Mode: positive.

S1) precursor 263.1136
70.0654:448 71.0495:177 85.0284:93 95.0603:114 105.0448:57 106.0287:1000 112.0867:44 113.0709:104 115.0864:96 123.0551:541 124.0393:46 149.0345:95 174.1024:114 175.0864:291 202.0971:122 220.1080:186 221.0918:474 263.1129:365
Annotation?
C12H15N4O3+; most likely C12H14N4O3 as [M+H]+. No structure assigned. Confidence 0.80. Eluted at 0.5 min.
Structure candidates for C12H16N4O4 [M+H-H2O]+, most likely first: NC(=O)NCCCC(NC(=O)c1cccnc1)C(=O)O (in silico): 0.11; other: 0.89
Fragment ions: m/z 263.1129 precursor; m/z 221.0918 C11H13N2O3+ (CH2N2 lost); m/z 220.1080 C11H14N3O2+ (HNCO lost); m/z 202.0971 C11H12N3O+ (CH3NO2 lost); m/z 175.0864 C10H11N2O+ (C2H4N2O2 lost); m/z 174.1024 C10H12N3+ (C2H3NO3 lost); m/z 149.0345 C7H5N2O2+; m/z 124.0393 C6H6NO2+; m/z 123.0551 C6H7N2O+; m/z 115.0864 C5H11N2O+; m/z 113.0709 C5H9N2O+; m/z 112.0867 C5H10N3+; m/z 106.0287 C6H4NO+; m/z 105.0448 C6H5N2+; m/z 95.0603 C5H7N2+; m/z 85.0284 C4H5O2+; m/z 71.0495 C4H7O+; m/z 70.0654 C4H8N+

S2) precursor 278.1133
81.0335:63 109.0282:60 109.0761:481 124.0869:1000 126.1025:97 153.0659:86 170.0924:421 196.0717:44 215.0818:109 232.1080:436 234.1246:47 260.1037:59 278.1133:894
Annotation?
Ion formula C13H16N3O4+; adduct and structure open. Confidence 0.99. Eluted at 0.5 min.
Fragment ions: m/z 278.1133 precursor; m/z 260.1037 C13H14N3O3+ (H2O lost); m/z 232.1080 C12H14N3O2+ (CH2O2 lost); m/z 215.0818 C12H11N2O2+ (CH5NO2 lost); m/z 196.0717 C8H10N3O3+ (C5H6O lost); m/z 170.0924 C7H12N3O2+; m/z 153.0659 C7H9N2O2+; m/z 126.1025 C6H12N3+; m/z 124.0869 C6H10N3+; m/z 109.0761 C6H9N2+; m/z 109.0282 C6H5O2+; m/z 81.0335 C5H5O+

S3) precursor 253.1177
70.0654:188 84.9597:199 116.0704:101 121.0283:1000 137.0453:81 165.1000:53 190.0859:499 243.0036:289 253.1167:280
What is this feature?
C12H17N2O4+; most likely C12H16N2O4 as [M+H]+. No structure assigned. Confidence 0.94. Eluted at 0.5 min.
Structure candidates for C12H16N2O4 [M+H]+, most likely first: NC(CCCNC(=O)c1ccccc1O)C(=O)O (in silico): 0.22; other: 0.78
Fragment ions: m/z 253.1167 precursor; m/z 190.0859 C11H12NO2+ (CH5NO2 lost); m/z 121.0283 C7H5O2+; m/z 116.0704 C5H10NO2+; m/z 70.0654 C4H8N+

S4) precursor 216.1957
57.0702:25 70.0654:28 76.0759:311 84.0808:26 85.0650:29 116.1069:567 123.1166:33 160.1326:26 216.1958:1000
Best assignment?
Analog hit: 4-Hydroxy-1-(2-hydroxyethyl)-2,2,6,6-tetramethylpiperidine | CC1(C)CC(O)CC(C)(C)N1CCO | [M+H]+ | delta +14.0157 | +CH2. Likely C12H25NO2, observed as [M+H]+. The link is tentative. Eluted at 0.5 min.
Fragment ions: m/z 216.1958 precursor; m/z 123.1166 C9H15+ (C3H11NO2 lost); m/z 116.1069 C6H14NO+; m/z 85.0650 C5H9O+; m/z 84.0808 C5H10N+; m/z 76.0759 C3H10NO+; m/z 57.0702 C4H9+

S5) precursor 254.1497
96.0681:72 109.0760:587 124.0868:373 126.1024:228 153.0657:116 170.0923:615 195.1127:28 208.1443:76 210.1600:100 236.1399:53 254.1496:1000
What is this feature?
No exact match. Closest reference: N-Acetyl-3-methylhistidine, CC(=O)NC(Cc1cncn1C)C(=O)O ([M+H]+ 212.1030), shifted by +42.0470 (+C3H6). So [M+H]+ of C12H19N3O3. The formula is firmer than the structure. Eluted at 0.5 min.
Fragment ions: m/z 254.1496 precursor; m/z 236.1399 C12H18N3O2+ (H2O lost); m/z 210.1600 C11H20N3O+ (CO2 lost); m/z 208.1443 C11H18N3O+ (CH2O2 lost); m/z 195.1127 C10H15N2O2+ (C2H5NO lost); m/z 170.0923 C7H12N3O2+ (C5H8O lost); m/z 153.0657 C7H9N2O2+; m/z 126.1024 C6H12N3+; m/z 124.0868 C6H10N3+; m/z 109.0760 C6H9N2+

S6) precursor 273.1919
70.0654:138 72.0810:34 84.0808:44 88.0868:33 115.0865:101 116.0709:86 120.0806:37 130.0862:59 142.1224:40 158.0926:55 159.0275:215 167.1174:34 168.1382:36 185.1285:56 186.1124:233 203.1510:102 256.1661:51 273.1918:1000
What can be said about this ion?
C12H25N4O3+; most likely C12H24N4O3 as [M+H]+. No structure assigned. Confidence 0.94. Eluted at 0.5 min.
Structure candidates for C12H24N4O3 [M+H]+, most likely first: CCCC(=O)NC(CCCNC(=NC)NC)C(=O)O: 0.09; CCCC(=O)NC(CCCNC(=N)N(C)C)C(=O)O (in silico): 0.04; other: 0.87
Fragment ions: m/z 273.1918 precursor; m/z 256.1661 C12H22N3O3+ (NH3 lost); m/z 203.1510 C8H19N4O2+ (C4H6O lost); m/z 186.1124 C9H16NO3+ (C3H9N3 lost); m/z 185.1285 C9H17N2O2+ (C3H8N2O lost); m/z 168.1382 C10H18NO+; m/z 167.1174 C9H15N2O+; m/z 158.0926 C6H12N3O2+; m/z 142.1224 C8H16NO+; m/z 130.0862 C6H12NO2+; m/z 120.0806 C8H10N+; m/z 116.0709 C5H10NO2+; m/z 115.0865 C5H11N2O+; m/z 88.0868 C3H10N3+; m/z 84.0808 C5H10N+; m/z 72.0810 C4H10N+; m/z 70.0654 C4H8N+

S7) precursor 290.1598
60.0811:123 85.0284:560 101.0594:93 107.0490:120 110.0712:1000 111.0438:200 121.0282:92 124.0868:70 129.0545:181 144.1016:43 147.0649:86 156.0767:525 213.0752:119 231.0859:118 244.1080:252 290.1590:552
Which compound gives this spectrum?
Level 3: CAR 6:1;O2 | C13H23NO6 | [M+H]+. Only the carbons, unsaturation and extra oxygens of the chain are known. Eluted at 0.5 min.
Fragment ions: m/z 290.1590 precursor; m/z 231.0859 C10H15O6+ (C3H9N lost); m/z 213.0752 C10H13O5+ (C3H11NO lost); m/z 147.0649 C6H11O4+; m/z 144.1016 C7H14NO2+; m/z 129.0545 C6H9O3+; m/z 121.0282 C7H5O2+; m/z 111.0438 C6H7O2+; m/z 107.0490 C7H7O+; m/z 101.0594 C5H9O2+; m/z 85.0284 C4H5O2+; m/z 60.0811 C3H10N+

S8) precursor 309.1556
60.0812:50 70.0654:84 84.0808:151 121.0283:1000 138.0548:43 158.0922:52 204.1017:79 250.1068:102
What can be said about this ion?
C14H21N4O4+; most likely C14H20N4O4 as [M+H]+. No structure assigned. Confidence 0.82. Eluted at 0.5 min.
Fragment ions: m/z 250.1068 C13H16NO4+ (CH5N3 lost); m/z 204.1017 C12H14NO2+; m/z 158.0922 C6H12N3O2+; m/z 138.0548 C7H8NO2+; m/z 121.0283 C7H5O2+; m/z 84.0808 C5H10N+; m/z 70.0654 C4H8N+; m/z 60.0812 C3H10N+

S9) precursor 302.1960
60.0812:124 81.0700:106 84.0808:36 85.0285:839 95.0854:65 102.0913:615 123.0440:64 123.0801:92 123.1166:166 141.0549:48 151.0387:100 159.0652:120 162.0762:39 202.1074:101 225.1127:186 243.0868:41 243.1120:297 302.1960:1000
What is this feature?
CAR 8:1;O, C15H27NO5, [M+H]+; acylcarnitine by its class-specific fragments. Eluted at 0.6 min.
Fragment ions: m/z 302.1960 precursor; m/z 225.1127 C12H17O4+ (C3H11NO lost); m/z 202.1074 C9H16NO4+; m/z 162.0762 C6H12NO4+; m/z 159.0652 C7H11O4+; m/z 151.0387 C8H7O3+; m/z 141.0549 C7H9O3+; m/z 123.1166 C9H15+; m/z 123.0801 C8H11O+; m/z 123.0440 C7H7O2+; m/z 102.0913 C5H12NO+; m/z 95.0854 C7H11+; m/z 85.0285 C4H5O2+; m/z 84.0808 C5H10N+; m/z 81.0700 C6H9+; m/z 60.0812 C3H10N+

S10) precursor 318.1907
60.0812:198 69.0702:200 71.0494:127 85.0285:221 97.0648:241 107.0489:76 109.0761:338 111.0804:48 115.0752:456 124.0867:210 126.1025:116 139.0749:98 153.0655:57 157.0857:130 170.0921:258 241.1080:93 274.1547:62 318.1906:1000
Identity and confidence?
Fragments are those of a acylcarnitine. Mass fits CAR 8:1;O2, C15H27NO6, as [M+H]+. Eluted at 0.6 min.
Fragment ions: m/z 318.1906 precursor; m/z 157.0857 C8H13O3+; m/z 139.0749 C8H11O2+; m/z 115.0752 C6H11O2+; m/z 107.0489 C7H7O+; m/z 97.0648 C6H9O+; m/z 85.0285 C4H5O2+; m/z 71.0494 C4H7O+; m/z 69.0702 C5H9+; m/z 60.0812 C3H10N+

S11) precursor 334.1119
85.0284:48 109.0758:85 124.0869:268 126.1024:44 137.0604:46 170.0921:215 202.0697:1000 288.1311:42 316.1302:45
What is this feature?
C12H17N5NaO5+; most likely C12H17N5O5 as [M+Na]+. No structure assigned. Class: Purine nucleosides. Confidence 0.94. Eluted at 0.6 min.
Structure candidates for C12H17N5O5 [M+Na]+, most likely first: N2,N2-Dimethylguanosine, CN(C)c1nc2c(ncn2C2OC(CO)C(O)C2O)c(=O)[nH]1: 0.26; CCNc1nc2c(ncn2C2OC(CO)C(O)C2O)c(=O)[nH]1: 0.04; other: 0.70
Fragment ions: m/z 202.0697 C7H9N5NaO+; m/z 170.0921 C7H12N3O2+; m/z 137.0604 C8H9O2+; m/z 126.1024 C6H12N3+; m/z 124.0869 C6H10N3+; m/z 109.0758 C6H9N2+; m/z 85.0284 C4H5O2+

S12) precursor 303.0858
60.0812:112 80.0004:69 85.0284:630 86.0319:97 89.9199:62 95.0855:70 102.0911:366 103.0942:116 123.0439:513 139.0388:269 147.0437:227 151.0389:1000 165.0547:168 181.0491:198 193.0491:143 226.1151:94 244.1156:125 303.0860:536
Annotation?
Ion formula C16H15O6+; adduct and structure open. Confidence 0.97. Eluted at 0.6 min.
Structure candidates for C16H14O6 [M+H]+, most likely first: COc1cc2c(cc1C1OC1c1ccc(O)cc1O)OCO2: 0.06; spasuberol B, Oc1ccc2c(c1)OCC(c1cc3c(cc1O)OCO3)C2O: 0.06; other: 0.88
Fragment ions: m/z 303.0860 precursor; m/z 193.0491 C10H9O4+; m/z 181.0491 C9H9O4+; m/z 165.0547 C9H9O3+; m/z 151.0389 C8H7O3+; m/z 147.0437 C9H7O2+; m/z 139.0388 C7H7O3+; m/z 123.0439 C7H7O2+; m/z 85.0284 C4H5O2+

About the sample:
Source given for the study: environmental samples
Instrument: Q Exactive
Study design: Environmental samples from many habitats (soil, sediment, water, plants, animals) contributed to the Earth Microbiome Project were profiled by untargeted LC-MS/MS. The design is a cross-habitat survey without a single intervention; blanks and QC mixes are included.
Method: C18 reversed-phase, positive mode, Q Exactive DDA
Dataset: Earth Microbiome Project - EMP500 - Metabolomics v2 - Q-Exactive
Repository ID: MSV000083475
